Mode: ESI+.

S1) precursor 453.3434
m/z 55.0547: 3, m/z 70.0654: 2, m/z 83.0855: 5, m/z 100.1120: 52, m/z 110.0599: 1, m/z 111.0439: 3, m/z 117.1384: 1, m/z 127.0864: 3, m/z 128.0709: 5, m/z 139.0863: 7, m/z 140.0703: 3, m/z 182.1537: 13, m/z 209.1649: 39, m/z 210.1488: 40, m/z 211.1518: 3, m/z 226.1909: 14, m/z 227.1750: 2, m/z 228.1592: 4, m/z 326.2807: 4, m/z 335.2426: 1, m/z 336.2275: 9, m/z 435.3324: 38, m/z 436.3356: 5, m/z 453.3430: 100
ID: Composition C24H45N4O4+; not identified further. Eluted at 180 s.
Peak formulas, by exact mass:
- 453.3430 C24H45N4O4+ precursor
- 435.3324 C24H43N4O3+ (loss of H2O)
- 336.2275 C18H30N3O3+
- 326.2807 C18H36N3O2+
- 228.1592 C12H22NO3+
- 227.1750 C12H23N2O2+
- 226.1909 C12H24N3O+
- 210.1488 C12H20NO2+
- 209.1649 C12H21N2O+
- 182.1537 C11H20NO+
- 140.0703 C7H10NO2+
- 139.0863 C7H11N2O+
- 128.0709 C6H10NO2+
- 127.0864 C6H11N2O+
- 111.0439 C6H7O2+
- 100.1120 C6H14N+
- 83.0855 C6H11+
- 70.0654 C4H8N+
- 55.0547 C4H7+

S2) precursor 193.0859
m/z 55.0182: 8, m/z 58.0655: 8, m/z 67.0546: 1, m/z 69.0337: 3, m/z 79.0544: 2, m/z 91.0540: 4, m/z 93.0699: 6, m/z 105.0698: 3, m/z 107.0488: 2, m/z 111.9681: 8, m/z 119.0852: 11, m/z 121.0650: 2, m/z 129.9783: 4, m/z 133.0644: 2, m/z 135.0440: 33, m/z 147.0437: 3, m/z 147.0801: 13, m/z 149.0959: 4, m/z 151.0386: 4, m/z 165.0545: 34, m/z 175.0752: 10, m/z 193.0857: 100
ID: Composition C11H13O3+; not identified further. Eluted at 181 s.
Peak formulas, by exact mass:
- 193.0857 C11H13O3+ precursor
- 175.0752 C11H11O2+ (loss of H2O)
- 165.0545 C9H9O3+ (loss of C2H4)
- 151.0386 C8H7O3+ (loss of C3H6)
- 149.0959 C10H13O+ (loss of CO2)
- 147.0801 C10H11O+ (loss of CH2O2)
- 147.0437 C9H7O2+ (loss of C2H6O)
- 135.0440 C8H7O2+ (loss of C3H6O)
- 133.0644 C9H9O+ (loss of C2H4O2)
- 121.0650 C8H9O+ (loss of C3H4O2)
- 119.0852 C9H11+ (loss of C2H2O3)
- 107.0488 C7H7O+ (loss of C4H6O2)
- 105.0698 C8H9+ (loss of C3H4O3)
- 93.0699 C7H9+
- 91.0540 C7H7+
- 79.0544 C6H7+
- 69.0337 C4H5O+
- 67.0546 C5H7+
- 55.0182 C3H3O+

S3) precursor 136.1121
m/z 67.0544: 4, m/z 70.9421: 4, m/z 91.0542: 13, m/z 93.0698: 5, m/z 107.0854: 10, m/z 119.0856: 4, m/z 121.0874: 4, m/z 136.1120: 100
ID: Composition C9H14N+; not identified further. Eluted at 182 s.
Peak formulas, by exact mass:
- 136.1120 C9H14N+ precursor
- 119.0856 C9H11+ (loss of NH3)
- 107.0854 C8H11+ (loss of CH3N)
- 93.0698 C7H9+ (loss of C2H5N)
- 91.0542 C7H7+ (loss of C2H7N)
- 67.0544 C5H7+ (loss of C4H7N)

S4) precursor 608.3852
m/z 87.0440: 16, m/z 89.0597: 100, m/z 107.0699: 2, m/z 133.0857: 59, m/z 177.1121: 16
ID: Best structure, with high confidence: HO-PEG13-OH, OCCOCCOCCOCCOCCOCCOCCOCCOCCOCCOCCOCCOCCO (C26H54O14, [M+NH4]+). Class: Organooxygen compounds. Eluted at 182 s.
Peak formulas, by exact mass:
- 177.1121 C8H17O4+ (piece *CCOCCOCCOCCO)
- 133.0857 C6H13O3+ (piece *CCOCCOCCO)
- 89.0597 C4H9O2+ (piece *CCOCCO)
- 87.0440 C4H7O2+
Candidates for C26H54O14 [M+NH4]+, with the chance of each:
- HO-PEG13-OH, OCCOCCOCCOCCOCCOCCOCCOCCOCCOCCOCCOCCOCCO (0.97)
- not listed (0.03)

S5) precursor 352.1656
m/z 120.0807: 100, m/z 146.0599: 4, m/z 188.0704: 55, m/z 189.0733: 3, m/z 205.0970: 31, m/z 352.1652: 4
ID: H-phe-trp-oh, NC(Cc1ccccc1)C(=O)NC(Cc1c[nH]c2ccccc12)C(=O)O or a close isomer (C20H21N3O3, [M+H]+). Eluted at 183 s.
Peak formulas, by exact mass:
- 352.1652 C20H22N3O3+ precursor
- 205.0970 C11H13N2O2+
- 188.0704 C11H10NO2+
- 146.0599 C9H8NO+
- 120.0807 C8H10N+
Candidates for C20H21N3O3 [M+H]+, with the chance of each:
- H-phe-trp-oh, NC(Cc1ccccc1)C(=O)NC(Cc1c[nH]c2ccccc12)C(=O)O (0.99)
- not listed (0.01)

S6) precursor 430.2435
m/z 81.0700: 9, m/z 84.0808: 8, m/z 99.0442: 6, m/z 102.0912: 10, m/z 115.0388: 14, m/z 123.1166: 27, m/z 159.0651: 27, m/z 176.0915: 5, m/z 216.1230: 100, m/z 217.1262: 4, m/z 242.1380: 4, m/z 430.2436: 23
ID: Composition C21H36NO8+; not identified further. Eluted at 186 s.
Peak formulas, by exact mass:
- 430.2436 C21H36NO8+ precursor
- 216.1230 C10H18NO4+
- 176.0915 C7H14NO4+
- 159.0651 C7H11O4+
- 123.1166 C9H15+
- 115.0388 C5H7O3+
- 102.0912 C5H12NO+
- 99.0442 C5H7O2+
- 84.0808 C5H10N+
- 81.0700 C6H9+

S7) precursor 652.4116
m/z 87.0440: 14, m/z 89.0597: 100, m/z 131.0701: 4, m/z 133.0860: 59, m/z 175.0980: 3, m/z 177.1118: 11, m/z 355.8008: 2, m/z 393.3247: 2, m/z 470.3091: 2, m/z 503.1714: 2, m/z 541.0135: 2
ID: C28H58O15, [M+NH4]+: HO-PEG14-OH or an isomer (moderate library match). OCCOCCOCCOCCOCCOCCOCCOCCOCCOCCOCCOCCOCCOCCO. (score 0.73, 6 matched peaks). Eluted at 186 s.
Peak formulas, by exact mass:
- 177.1118 C8H17O4+
- 133.0860 C6H13O3+
- 131.0701 C6H11O3+
- 89.0597 C4H9O2+
- 87.0440 C4H7O2+

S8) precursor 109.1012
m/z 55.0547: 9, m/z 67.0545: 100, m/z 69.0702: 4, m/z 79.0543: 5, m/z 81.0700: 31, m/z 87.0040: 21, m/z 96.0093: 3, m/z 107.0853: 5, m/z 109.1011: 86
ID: Composition C8H13+; not identified further. Possibly formed in the source. Eluted at 191 s.
Peak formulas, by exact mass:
- 109.1011 C8H13+ precursor
- 81.0700 C6H9+ (loss of C2H4)
- 79.0543 C6H7+ (loss of C2H6)
- 67.0545 C5H7+ (loss of C3H6)
- 55.0547 C4H7+ (loss of C4H6)

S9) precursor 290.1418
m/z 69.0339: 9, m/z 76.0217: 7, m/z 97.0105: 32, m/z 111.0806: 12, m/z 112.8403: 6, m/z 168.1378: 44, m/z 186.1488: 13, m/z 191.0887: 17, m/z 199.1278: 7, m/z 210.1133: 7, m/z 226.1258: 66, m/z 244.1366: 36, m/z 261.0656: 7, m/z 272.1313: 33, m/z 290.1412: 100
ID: Ion C13H24NO4S+, likely [M+H]+ of C13H23NO4S; structure open. Eluted at 191 s.
Peak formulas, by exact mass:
- 290.1412 C13H24NO4S+ precursor
- 272.1313 C13H22NO3S+ (loss of H2O)
- 244.1366 C12H22NO2S+ (loss of CH2O2)
- 226.1258 C12H20NOS+ (loss of CH2O2 + H2O)
- 210.1133 C11H16NO3+ (loss of C2H8OS)
- 191.0887 C12H15S+ (loss of CH9NO4)
- 186.1488 C10H20NO2+
- 168.1378 C10H18NO+
- 111.0806 C7H11O+
- 97.0105 C5H5S+
- 76.0217 C2H6NS+
- 69.0339 C4H5O+
Candidates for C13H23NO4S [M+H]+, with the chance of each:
- O=C(O)CCCCCCCCC1NC(C(=O)O)CS1 (in silico) (0.18)
- not listed (0.82)

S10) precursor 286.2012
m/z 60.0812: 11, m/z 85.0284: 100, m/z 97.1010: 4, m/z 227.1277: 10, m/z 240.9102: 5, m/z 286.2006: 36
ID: [M+H]+ of CAR 8:1, C15H27NO4 (rule-based lipid annotation). Double-bond position and branching are not determined. Eluted at 202 s.
Peak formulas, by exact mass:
- 286.2006 C15H28NO4+ precursor
- 227.1277 C12H19O4+ (loss of C3H9N)
- 85.0284 C4H5O2+
- 60.0812 C3H10N+

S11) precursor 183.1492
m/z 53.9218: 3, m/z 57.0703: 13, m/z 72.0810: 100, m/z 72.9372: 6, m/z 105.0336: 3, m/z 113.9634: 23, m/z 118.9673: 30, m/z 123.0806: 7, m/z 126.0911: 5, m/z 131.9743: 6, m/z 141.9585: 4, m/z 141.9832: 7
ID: Composition C10H19N2O+; not identified further. Eluted at 204 s.
Peak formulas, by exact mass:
- 126.0911 C7H12NO+ (loss of C3H7N)
- 123.0806 C8H11O+ (loss of C2H8N2)
- 72.0810 C4H10N+
- 57.0703 C4H9+

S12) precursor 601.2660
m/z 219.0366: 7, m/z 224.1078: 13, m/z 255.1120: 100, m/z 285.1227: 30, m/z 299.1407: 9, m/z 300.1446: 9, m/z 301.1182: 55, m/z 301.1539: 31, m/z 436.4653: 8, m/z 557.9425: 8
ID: Ion C33H37N4O7+, likely [M+H]+ of C33H36N4O7; structure open. Eluted at 207 s.
Peak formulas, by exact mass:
- 301.1539 C17H21N2O3+
- 301.1182 C16H17N2O4+
- 300.1446 C14H22NO6+
- 285.1227 C16H17N2O3+
- 255.1120 C15H15N2O2+
- 219.0366 C5H7N4O6+

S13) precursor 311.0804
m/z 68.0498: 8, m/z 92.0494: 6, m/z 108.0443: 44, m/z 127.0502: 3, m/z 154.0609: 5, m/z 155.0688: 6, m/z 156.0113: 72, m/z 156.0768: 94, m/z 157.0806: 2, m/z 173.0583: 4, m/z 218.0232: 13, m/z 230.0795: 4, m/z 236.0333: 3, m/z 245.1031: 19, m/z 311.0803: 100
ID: Putatively Sulfadimethoxine (C12H14N4O4S, [M+H]+): COc1cc(NS(=O)(=O)c2ccc(N)cc2)nc(OC)n1. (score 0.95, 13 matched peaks). Eluted at 218 s.
Peak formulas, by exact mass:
- 311.0803 C12H15N4O4S+ precursor
- 245.1031 C12H13N4O2+ (loss of H2O2S)
- 218.0232 C6H8N3O4S+ (piece *S(=O)(=O)Nc1cc(OC)nc(OC)n1)
- 156.0768 C6H10N3O2+ (piece *Nc1cc(OC)nc(OC)n1)
- 156.0113 C6H6NO2S+ (piece *S(=O)(=O)c1ccc(N)cc1)
- 154.0609 C6H8N3O2+ (piece *Nc1cc(OC)nc(OC)n1)
- 127.0502 C5H7N2O2+
- 108.0443 C6H6NO+
- 92.0494 C6H6N+ (piece *c1ccc(N)cc1)

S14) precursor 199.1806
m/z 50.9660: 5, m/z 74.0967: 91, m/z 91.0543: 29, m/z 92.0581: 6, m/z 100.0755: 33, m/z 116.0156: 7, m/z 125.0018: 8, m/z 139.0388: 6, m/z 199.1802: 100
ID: Ion C11H23N2O+, likely [M+H]+ of C11H22N2O; structure open. Eluted at 222 s.
Peak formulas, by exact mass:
- 199.1802 C11H23N2O+ precursor
- 100.0755 C5H10NO+ (loss of C6H13N)
- 91.0543 C7H7+
- 74.0967 C4H12N+
Candidates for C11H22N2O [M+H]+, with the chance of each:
- 3-cyclohexyl-1,1-diethylurea, CCN(CC)C(=O)NC1CCCCC1 (0.14)
- not listed (0.86)

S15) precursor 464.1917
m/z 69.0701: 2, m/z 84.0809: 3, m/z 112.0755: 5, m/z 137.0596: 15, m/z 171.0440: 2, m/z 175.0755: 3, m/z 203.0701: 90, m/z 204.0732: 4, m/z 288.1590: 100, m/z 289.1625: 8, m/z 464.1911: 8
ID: Ion C23H30NO9+, likely [M+H]+ of C23H29NO9; structure open. Eluted at 223 s.
Peak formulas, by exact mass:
- 464.1911 C23H30NO9+ precursor
- 288.1590 C17H22NO3+
- 203.0701 C12H11O3+
- 137.0596 C8H9O2+
- 112.0755 C6H10NO+
Candidates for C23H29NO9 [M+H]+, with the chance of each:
- COc1cc(C=CC=CC(=O)N2CCCCC2)ccc1OC1OC(C(=O)O)C(O)C(O)C1O (in silico) (0.21)
- COc1ccc(C=CC=CC(=O)N2CCCCC2)cc1OC1OC(C(=O)O)C(O)C(O)C1O (in silico) (0.03)
- not listed (0.76)

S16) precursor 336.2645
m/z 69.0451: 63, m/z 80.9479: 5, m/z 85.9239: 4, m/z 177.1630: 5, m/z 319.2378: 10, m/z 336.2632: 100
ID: Ion C19H34N3O2+, likely [M+H]+ of C19H33N3O2; structure open. Eluted at 224 s.
Peak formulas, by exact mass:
- 336.2632 C19H34N3O2+ precursor
- 319.2378 C19H31N2O2+ (loss of NH3)
- 177.1630 C13H21+
- 69.0451 C3H5N2+

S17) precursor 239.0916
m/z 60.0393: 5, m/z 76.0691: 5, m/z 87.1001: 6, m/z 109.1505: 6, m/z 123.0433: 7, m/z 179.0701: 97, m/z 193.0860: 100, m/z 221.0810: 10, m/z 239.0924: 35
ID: Ion C12H15O5+, likely [M+H]+ of C12H14O5; structure open. Eluted at 228 s.
Peak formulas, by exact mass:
- 239.0924 C12H15O5+ precursor
- 221.0810 C12H13O4+ (loss of H2O)
- 193.0860 C11H13O3+ (loss of CH2O2)
- 179.0701 C10H11O3+ (loss of C2H4O2)
- 123.0433 C7H7O2+
Candidates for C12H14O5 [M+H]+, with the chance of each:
- 3-carboxy-4-methyl-5-propylene-2-furanpropanoic acid, CC=Cc1oc(CCC(=O)O)c(C(=O)O)c1C (0.25)
- 3,4-dimethyl-5-carboxyethyl-2-furanacrylic acid, Cc1c(C=CC(=O)O)oc(CCC(=O)O)c1C (0.14)
- CC1=CC(=O)C(CC(=O)O)(CC(=O)O)C(C)=C1 (0.04)
- CC1=CC=C(C)C(CC(=O)O)(CC(=O)O)C1=O (0.03)
- not listed (0.54)

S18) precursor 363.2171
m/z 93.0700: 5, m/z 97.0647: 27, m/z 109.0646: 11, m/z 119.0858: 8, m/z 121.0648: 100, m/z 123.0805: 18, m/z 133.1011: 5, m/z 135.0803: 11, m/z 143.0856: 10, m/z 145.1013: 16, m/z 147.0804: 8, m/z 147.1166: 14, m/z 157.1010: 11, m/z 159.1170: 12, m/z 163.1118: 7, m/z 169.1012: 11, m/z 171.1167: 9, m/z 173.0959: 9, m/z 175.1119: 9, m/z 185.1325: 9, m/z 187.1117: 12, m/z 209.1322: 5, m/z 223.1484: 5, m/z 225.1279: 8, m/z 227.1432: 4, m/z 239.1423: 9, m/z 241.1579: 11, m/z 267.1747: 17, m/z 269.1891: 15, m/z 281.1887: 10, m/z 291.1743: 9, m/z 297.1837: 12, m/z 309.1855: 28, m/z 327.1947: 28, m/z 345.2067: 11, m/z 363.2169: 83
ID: Level 2: Hydrocortisone | C21H30O5 | [M+H]+ | O=C1C=C2CCC3C(C(O)CC4(C)C3CCC4(O)C(=O)CO)C2(C)CC1. Eluted at 230 s.
Peak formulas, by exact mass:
- 363.2169 C21H31O5+ precursor
- 345.2067 C21H29O4+ (loss of H2O)
- 327.1947 C21H27O3+ (loss of 2 H2O)
- 309.1855 C21H25O2+ (loss of 3 H2O)
- 297.1837 C20H25O2+ (loss of CH6O3)
- 291.1743 C21H23O+ (loss of H8O4)
- 281.1887 C20H25O+ (loss of CH6O4)
- 269.1891 C19H25O+ (loss of C2H6O4)
- 267.1747 C19H23O+ (loss of C2H8O4)
- 241.1579 C17H21O+
- 227.1432 C16H19O+
- 187.1117 C13H15O+
- 185.1325 C14H17+
- 175.1119 C12H15O+
- 173.0959 C12H13O+
- 171.1167 C13H15+
- 169.1012 C13H13+
- 163.1118 C11H15O+
- 159.1170 C12H15+
- 157.1010 C12H13+
- 147.1166 C11H15+
- 147.0804 C10H11O+
- 145.1013 C11H13+
- 143.0856 C11H11+
- 135.0803 C9H11O+
- 123.0805 C8H11O+
- 121.0648 C8H9O+
- 119.0858 C9H11+
- 109.0646 C7H9O+
- 97.0647 C6H9O+

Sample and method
Organism: Homo sapiens
Acquired on: Q Exactive
Run details: material: blood plasma; extract: methanol-water (4:1); clinical group: sleep deprivation; method: C18 positive mode Q Exactive; time: Visit2; sampling clock time: 17:20
Study: ONR Primary - Human-Plasma
